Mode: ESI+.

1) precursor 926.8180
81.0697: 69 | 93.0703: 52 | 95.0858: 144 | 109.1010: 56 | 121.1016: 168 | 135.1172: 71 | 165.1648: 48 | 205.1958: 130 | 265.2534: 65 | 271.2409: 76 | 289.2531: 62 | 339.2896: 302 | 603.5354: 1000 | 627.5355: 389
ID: Level 3: TG 56:5 | C59H104O6 | [M+NH4]+.
Peaks: 81.0697: C6H9+; 93.0703: C7H9+; 95.0858: C7H11+; 109.1010: C8H13+; 121.1016: C9H13+; 135.1172: C10H15+; 165.1648: C12H21+; 205.1958: C15H25+; 265.2534: C18H33O+; 289.2531: C20H33O+; 339.2896: C21H39O3+; 603.5354: C39H71O4+; 627.5355: C41H71O4+

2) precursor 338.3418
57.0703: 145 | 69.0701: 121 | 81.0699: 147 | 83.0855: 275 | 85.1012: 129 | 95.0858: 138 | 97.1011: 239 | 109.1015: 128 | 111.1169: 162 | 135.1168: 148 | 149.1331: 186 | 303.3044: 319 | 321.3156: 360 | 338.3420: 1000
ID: C22H44NO+; most likely C22H43NO as [M+H]+. No structure assigned. Class: Fatty Acyls. Confidence 0.97.
Peaks: 57.0703: C4H9+; 69.0701: C5H9+; 81.0699: C6H9+; 83.0855: C6H11+; 85.1012: C6H13+; 95.0858: C7H11+; 97.1011: C7H13+; 109.1015: C8H13+; 111.1169: C8H15+; 135.1168: C10H15+; 149.1331: C11H17+; 303.3044: C22H39+ (loss of H2O + NH3); 321.3156: C22H41O+ (loss of NH3); 338.3420: C22H44NO+ (precursor)

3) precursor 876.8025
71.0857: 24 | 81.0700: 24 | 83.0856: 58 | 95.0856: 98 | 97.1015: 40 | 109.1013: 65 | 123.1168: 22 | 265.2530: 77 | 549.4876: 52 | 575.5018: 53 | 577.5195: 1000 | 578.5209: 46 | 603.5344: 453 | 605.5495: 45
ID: Level 3: TG 52:2 | C55H102O6 | [M+NH4]+.
Peaks: 83.0856: C6H11+; 95.0856: C7H11+; 97.1015: C7H13+; 109.1013: C8H13+; 265.2530: C18H33O+; 549.4876: C35H65O4+; 575.5018: C37H67O4+; 577.5195: C37H69O4+; 603.5344: C39H71O4+; 605.5495: C39H73O4+

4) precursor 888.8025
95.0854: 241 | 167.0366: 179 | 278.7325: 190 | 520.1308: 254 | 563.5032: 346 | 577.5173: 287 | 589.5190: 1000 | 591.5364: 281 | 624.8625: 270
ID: C56H106NO6+; most likely C56H102O6 as [M+NH4]+. No structure assigned. Confidence 0.99.
Peaks: 95.0854: C7H11+; 563.5032: C36H67O4+; 577.5173: C37H69O4+; 589.5190: C38H69O4+; 591.5364: C38H71O4+

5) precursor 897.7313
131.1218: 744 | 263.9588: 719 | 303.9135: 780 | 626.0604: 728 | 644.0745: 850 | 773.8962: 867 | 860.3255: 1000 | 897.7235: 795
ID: Not annotated.

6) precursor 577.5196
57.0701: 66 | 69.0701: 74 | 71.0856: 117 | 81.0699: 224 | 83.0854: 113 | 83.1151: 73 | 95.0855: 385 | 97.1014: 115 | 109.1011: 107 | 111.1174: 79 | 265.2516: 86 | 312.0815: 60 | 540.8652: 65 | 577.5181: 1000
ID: Composition C37H69O4+; not identified further. Class: Glycerolipids. Confidence 1.00.
Peaks: 57.0701: C4H9+; 69.0701: C5H9+; 71.0856: C5H11+; 81.0699: C6H9+; 83.0854: C6H11+; 95.0855: C7H11+; 97.1014: C7H13+; 109.1011: C8H13+; 111.1174: C8H15+; 577.5181: C37H69O4+ (precursor)

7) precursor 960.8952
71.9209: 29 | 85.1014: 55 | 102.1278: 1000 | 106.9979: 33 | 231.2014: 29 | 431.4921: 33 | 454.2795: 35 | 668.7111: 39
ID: Composition C61H118NO6+; not identified further. Confidence 0.91.
Peaks: 85.1014: C6H13+

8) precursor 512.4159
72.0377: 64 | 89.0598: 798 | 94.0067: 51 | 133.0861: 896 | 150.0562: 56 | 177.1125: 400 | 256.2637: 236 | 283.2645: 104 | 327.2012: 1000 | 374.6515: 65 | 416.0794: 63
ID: Composition C26H58NO8+; not identified further. Confidence 0.99.
Peaks: 89.0598: C4H9O2+; 133.0861: C6H13O3+; 177.1125: C8H17O4+; 256.2637: C16H34NO+; 327.2012: C14H31O8+

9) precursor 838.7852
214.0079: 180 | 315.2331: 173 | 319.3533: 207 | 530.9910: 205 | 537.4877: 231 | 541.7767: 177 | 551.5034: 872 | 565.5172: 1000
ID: Level 3: TG 49:0 | C52H100O6 | [M+NH4]+. Sum composition; the individual chains are not resolved.
Peaks: 315.2331: C21H31O2+; 537.4877: C34H65O4+; 551.5034: C35H67O4+

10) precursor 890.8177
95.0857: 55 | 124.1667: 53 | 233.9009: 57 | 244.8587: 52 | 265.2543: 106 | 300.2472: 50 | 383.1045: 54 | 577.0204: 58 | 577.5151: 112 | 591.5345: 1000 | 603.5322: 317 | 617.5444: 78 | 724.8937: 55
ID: [M+NH4]+ of TG 53:2, C56H104O6 (rule-based lipid annotation).
Peaks: 95.0857: C7H11+; 591.5345: C38H71O4+

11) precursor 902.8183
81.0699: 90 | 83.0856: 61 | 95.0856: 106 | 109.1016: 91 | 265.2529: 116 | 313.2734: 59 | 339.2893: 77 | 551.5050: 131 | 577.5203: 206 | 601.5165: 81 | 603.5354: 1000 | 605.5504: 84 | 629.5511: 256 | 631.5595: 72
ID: Lipid: TG 54:3 (C57H104O6, [M+NH4]+).
Peaks: 81.0699: C6H9+; 83.0856: C6H11+; 95.0856: C7H11+; 109.1016: C8H13+; 265.2529: C18H33O+; 313.2734: C19H37O3+; 339.2893: C21H39O3+; 551.5050: C35H67O4+; 577.5203: C37H69O4+; 603.5354: C39H71O4+; 605.5504: C39H73O4+; 629.5511: C41H73O4+

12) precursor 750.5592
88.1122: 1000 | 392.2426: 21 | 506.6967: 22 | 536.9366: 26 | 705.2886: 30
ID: Unassigned.

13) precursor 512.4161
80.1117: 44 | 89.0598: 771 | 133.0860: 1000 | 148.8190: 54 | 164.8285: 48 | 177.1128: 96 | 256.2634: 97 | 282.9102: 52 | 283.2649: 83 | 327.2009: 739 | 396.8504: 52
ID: C26H58NO8+; most likely C26H54O8 as [M+NH4]+. No structure assigned. Confidence 0.94.
Peaks: 89.0598: C4H9O2+; 133.0860: C6H13O3+; 177.1128: C8H17O4+; 256.2634: C16H34NO+; 327.2009: C14H31O8+
Ranked candidates for C26H54O8 [M+NH4]+: Dodecylheptaglycol, CCCCCCCCCCCCOCCOCCOCCOCCOCCOCCOCCO: 30%; CCCCCCCCCCC(C)OCCOCCOCCOCCOCCOCCOCCO (in silico): 5%; not listed: 65%

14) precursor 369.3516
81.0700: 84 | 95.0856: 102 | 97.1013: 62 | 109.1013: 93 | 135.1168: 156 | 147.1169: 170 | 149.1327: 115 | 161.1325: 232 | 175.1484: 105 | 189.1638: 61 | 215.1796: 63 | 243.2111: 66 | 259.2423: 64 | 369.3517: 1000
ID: Composition C27H45+; not identified further. Confidence 1.00.
Peaks: 81.0700: C6H9+; 95.0856: C7H11+; 97.1013: C7H13+; 109.1013: C8H13+; 135.1168: C10H15+; 147.1169: C11H15+; 149.1327: C11H17+; 161.1325: C12H17+; 175.1484: C13H19+; 189.1638: C14H21+; 215.1796: C16H23+; 243.2111: C18H27+; 259.2423: C19H31+; 369.3517: C27H45+ (precursor)

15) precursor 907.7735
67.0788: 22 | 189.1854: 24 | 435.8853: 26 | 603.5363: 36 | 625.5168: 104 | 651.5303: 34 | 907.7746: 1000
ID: C57H104NaO6+; most likely C57H104O6 as [M+Na]+. No structure assigned. Class: Glycerolipids. Confidence 0.97.
Peaks: 189.1854: C11H25O2+; 603.5363: C39H71O4+; 625.5168: C39H70NaO4+; 907.7746: C57H104NaO6+ (precursor)

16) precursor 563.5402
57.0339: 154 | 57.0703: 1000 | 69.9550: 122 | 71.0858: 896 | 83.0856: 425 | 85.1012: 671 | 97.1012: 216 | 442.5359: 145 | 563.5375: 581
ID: The ion is best explained as C37H71O3+.
Peaks: 57.0339: C3H5O+; 57.0703: C4H9+; 71.0858: C5H11+; 83.0856: C6H11+; 85.1012: C6H13+; 97.1012: C7H13+; 563.5375: C37H71O3+ (precursor)

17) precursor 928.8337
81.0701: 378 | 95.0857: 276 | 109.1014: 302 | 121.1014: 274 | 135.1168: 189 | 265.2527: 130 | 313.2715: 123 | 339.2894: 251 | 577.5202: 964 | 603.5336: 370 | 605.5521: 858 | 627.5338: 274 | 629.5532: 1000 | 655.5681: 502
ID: triacylglycerol; TG 56:4; C59H106O6; [M+NH4]+.
Peaks: 81.0701: C6H9+; 95.0857: C7H11+; 109.1014: C8H13+; 121.1014: C9H13+; 135.1168: C10H15+; 265.2527: C18H33O+; 339.2894: C21H39O3+; 577.5202: C37H69O4+; 603.5336: C39H71O4+; 605.5521: C39H73O4+; 627.5338: C41H71O4+; 629.5532: C41H73O4+; 655.5681: C43H75O4+

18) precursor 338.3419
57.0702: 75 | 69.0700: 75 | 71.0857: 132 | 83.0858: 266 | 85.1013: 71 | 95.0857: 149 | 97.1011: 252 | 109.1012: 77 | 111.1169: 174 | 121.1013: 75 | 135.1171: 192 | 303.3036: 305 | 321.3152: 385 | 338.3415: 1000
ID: C22H44NO+; most likely C22H43NO as [M+H]+. No structure assigned. Confidence 0.96.
Peaks: 57.0702: C4H9+; 69.0700: C5H9+; 71.0857: C5H11+; 83.0858: C6H11+; 85.1013: C6H13+; 95.0857: C7H11+; 97.1011: C7H13+; 109.1012: C8H13+; 111.1169: C8H15+; 121.1013: C9H13+; 135.1171: C10H15+; 321.3152: C22H41O+ (loss of NH3); 338.3415: C22H44NO+ (precursor)

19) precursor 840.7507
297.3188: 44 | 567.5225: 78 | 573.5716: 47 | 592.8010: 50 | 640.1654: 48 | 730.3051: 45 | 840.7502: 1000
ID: No annotation.

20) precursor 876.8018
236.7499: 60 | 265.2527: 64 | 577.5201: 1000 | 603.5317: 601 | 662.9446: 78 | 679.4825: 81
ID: Level 3: TG 52:2 | C55H102O6 | [M+NH4]+.
Peaks: 265.2527: C18H33O+; 577.5201: C37H69O4+

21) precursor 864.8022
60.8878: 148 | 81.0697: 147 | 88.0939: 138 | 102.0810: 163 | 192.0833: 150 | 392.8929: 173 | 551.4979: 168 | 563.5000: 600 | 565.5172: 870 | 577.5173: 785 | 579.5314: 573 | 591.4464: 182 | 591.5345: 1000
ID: [M+NH4]+ of TG 51:1, C54H102O6 (rule-based lipid annotation).
Peaks: 81.0697: C6H9+; 577.5173: C37H69O4+; 591.5345: C38H71O4+

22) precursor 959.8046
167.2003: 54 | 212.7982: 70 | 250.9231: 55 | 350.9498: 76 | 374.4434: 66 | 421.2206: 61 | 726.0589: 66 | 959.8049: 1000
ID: No annotation.

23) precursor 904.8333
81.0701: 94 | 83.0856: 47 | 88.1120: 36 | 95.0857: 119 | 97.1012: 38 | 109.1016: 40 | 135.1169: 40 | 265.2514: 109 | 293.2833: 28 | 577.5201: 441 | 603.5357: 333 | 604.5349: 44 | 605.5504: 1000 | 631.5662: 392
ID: triacylglycerol; TG 54:2; C57H106O6; [M+NH4]+.
Peaks: 81.0701: C6H9+; 83.0856: C6H11+; 95.0857: C7H11+; 135.1169: C10H15+; 577.5201: C37H69O4+; 603.5357: C39H71O4+; 605.5504: C39H73O4+; 631.5662: C41H75O4+

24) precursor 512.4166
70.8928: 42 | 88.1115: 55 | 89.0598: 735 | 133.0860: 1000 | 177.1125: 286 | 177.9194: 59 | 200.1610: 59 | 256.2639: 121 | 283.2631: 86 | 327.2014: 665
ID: C26H58NO8+; most likely C26H54O8 as [M+NH4]+. No structure assigned. Class: Organooxygen compounds. Confidence 0.95.
Peaks: 89.0598: C4H9O2+; 133.0860: C6H13O3+; 177.1125: C8H17O4+; 256.2639: C16H34NO+; 327.2014: C14H31O8+
Ranked candidates for C26H54O8 [M+NH4]+: Dodecylheptaglycol, CCCCCCCCCCCCOCCOCCOCCOCCOCCOCCOCCO: 30%; CCCCCCCCCCC(C)OCCOCCOCCOCCOCCOCCOCCO (in silico): 5%; not listed: 65%

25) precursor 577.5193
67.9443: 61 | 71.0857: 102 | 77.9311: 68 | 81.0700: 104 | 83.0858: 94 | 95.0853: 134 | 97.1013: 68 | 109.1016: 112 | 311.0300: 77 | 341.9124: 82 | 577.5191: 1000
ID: Composition C37H69O4+; not identified further. Class: Glycerolipids. Confidence 0.91.
Peaks: 71.0857: C5H11+; 81.0700: C6H9+; 83.0858: C6H11+; 95.0853: C7H11+; 97.1013: C7H13+; 109.1016: C8H13+; 577.5191: C37H69O4+ (precursor)

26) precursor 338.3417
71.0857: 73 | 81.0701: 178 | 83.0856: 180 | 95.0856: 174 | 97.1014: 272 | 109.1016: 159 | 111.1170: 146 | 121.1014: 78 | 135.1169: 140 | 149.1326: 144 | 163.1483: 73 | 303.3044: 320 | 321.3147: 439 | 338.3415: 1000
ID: [M+H]+ of C22H43NO. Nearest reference: FA 22:1 amide; the fit is partial.
Peaks: 71.0857: C5H11+; 81.0701: C6H9+; 83.0856: C6H11+; 95.0856: C7H11+; 97.1014: C7H13+; 109.1016: C8H13+; 111.1170: C8H15+; 121.1014: C9H13+; 135.1169: C10H15+; 149.1326: C11H17+; 163.1483: C12H19+; 303.3044: C22H39+ (loss of H2O + NH3); 321.3147: C22H41O+ (loss of NH3); 338.3415: C22H44NO+ (precursor)

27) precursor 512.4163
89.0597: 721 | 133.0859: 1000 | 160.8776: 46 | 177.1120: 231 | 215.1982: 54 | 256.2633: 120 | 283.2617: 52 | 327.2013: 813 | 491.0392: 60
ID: C26H58NO8+; most likely C26H54O8 as [M+NH4]+. No structure assigned. Class: Organooxygen compounds. Confidence 0.95.
Peaks: 89.0597: C4H9O2+; 133.0859: C6H13O3+; 177.1120: C8H17O4+; 256.2633: C16H34NO+; 327.2013: C14H31O8+
Ranked candidates for C26H54O8 [M+NH4]+: Dodecylheptaglycol, CCCCCCCCCCCCOCCOCCOCCOCCOCCOCCOCCO: 30%; CCCCCCCCCCC(C)OCCOCCOCCOCCOCCOCCOCCO (in silico): 5%; not listed: 65%

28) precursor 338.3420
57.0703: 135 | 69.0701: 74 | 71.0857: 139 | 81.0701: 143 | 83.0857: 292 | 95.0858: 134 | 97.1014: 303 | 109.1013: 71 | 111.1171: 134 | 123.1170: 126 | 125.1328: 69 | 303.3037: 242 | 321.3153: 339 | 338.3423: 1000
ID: Lipid FA 22:1 amide (C22H43NO, [M+H]+), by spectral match.
Peaks: 57.0703: C4H9+; 69.0701: C5H9+; 71.0857: C5H11+; 81.0701: C6H9+; 83.0857: C6H11+; 95.0858: C7H11+; 97.1014: C7H13+; 109.1013: C8H13+; 111.1171: C8H15+; 123.1170: C9H15+; 125.1328: C9H17+; 321.3153: C22H41O+ (loss of NH3); 338.3423: C22H44NO+ (precursor)

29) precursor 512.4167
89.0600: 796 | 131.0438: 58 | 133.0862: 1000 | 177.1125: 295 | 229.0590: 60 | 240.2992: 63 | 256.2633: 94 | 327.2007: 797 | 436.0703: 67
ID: C26H58NO8+; most likely C26H54O8 as [M+NH4]+. No structure assigned. Confidence 0.95.
Peaks: 89.0600: C4H9O2+; 133.0862: C6H13O3+; 177.1125: C8H17O4+; 256.2633: C16H34NO+; 327.2007: C14H31O8+
Ranked candidates for C26H54O8 [M+NH4]+: Dodecylheptaglycol, CCCCCCCCCCCCOCCOCCOCCOCCOCCOCCOCCO: 30%; CCCCCCCCCCC(C)OCCOCCOCCOCCOCCOCCOCCO (in silico): 5%; not listed: 65%

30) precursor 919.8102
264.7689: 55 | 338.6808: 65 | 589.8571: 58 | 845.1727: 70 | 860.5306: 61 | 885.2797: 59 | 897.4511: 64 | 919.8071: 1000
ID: No confident match or formula.

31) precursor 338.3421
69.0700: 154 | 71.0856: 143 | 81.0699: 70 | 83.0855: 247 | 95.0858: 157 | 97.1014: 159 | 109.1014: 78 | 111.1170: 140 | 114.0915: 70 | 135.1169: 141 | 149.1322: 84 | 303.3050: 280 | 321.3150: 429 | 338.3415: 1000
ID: C22H44NO+; most likely C22H43NO as [M+H]+. No structure assigned. Confidence 0.97.
Peaks: 69.0700: C5H9+; 71.0856: C5H11+; 81.0699: C6H9+; 83.0855: C6H11+; 95.0858: C7H11+; 97.1014: C7H13+; 109.1014: C8H13+; 111.1170: C8H15+; 114.0915: C6H12NO+; 135.1169: C10H15+; 149.1322: C11H17+; 303.3050: C22H39+ (loss of H2O + NH3); 321.3150: C22H41O+ (loss of NH3); 338.3415: C22H44NO+ (precursor)

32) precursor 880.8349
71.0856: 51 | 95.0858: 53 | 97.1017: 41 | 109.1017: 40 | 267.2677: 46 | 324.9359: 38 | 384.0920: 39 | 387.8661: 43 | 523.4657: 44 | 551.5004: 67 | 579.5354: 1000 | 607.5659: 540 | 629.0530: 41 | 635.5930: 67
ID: Lipid: TG 52:0 (C55H106O6, [M+NH4]+).
Peaks: 71.0856: C5H11+; 95.0858: C7H11+; 97.1017: C7H13+; 267.2677: C18H35O+; 579.5354: C37H71O4+; 607.5659: C39H75O4+

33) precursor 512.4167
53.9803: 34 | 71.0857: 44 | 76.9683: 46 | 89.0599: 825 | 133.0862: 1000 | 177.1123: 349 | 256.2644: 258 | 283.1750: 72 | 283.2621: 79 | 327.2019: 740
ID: Composition C26H58NO8+; not identified further. Confidence 0.99.
Peaks: 71.0857: C5H11+; 89.0599: C4H9O2+; 133.0862: C6H13O3+; 177.1123: C8H17O4+; 256.2644: C16H34NO+; 283.1750: C12H27O7+; 327.2019: C14H31O8+

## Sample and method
Organism or sample type: Homo sapiens
Acquired on: Thermo Q Exactive Orbitrap
Study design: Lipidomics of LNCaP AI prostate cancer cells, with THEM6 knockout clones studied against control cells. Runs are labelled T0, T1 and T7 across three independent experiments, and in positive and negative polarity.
Sample metadata: strain: LNCaP AI; material: LNCaP AI cells; extract: butanol-methanol (1:1); method: positive polarity, reversed-phase C18; chromatography: Reversed phase; Acquity CSH C18 (100 x 2.1mm, 1.7um)
Data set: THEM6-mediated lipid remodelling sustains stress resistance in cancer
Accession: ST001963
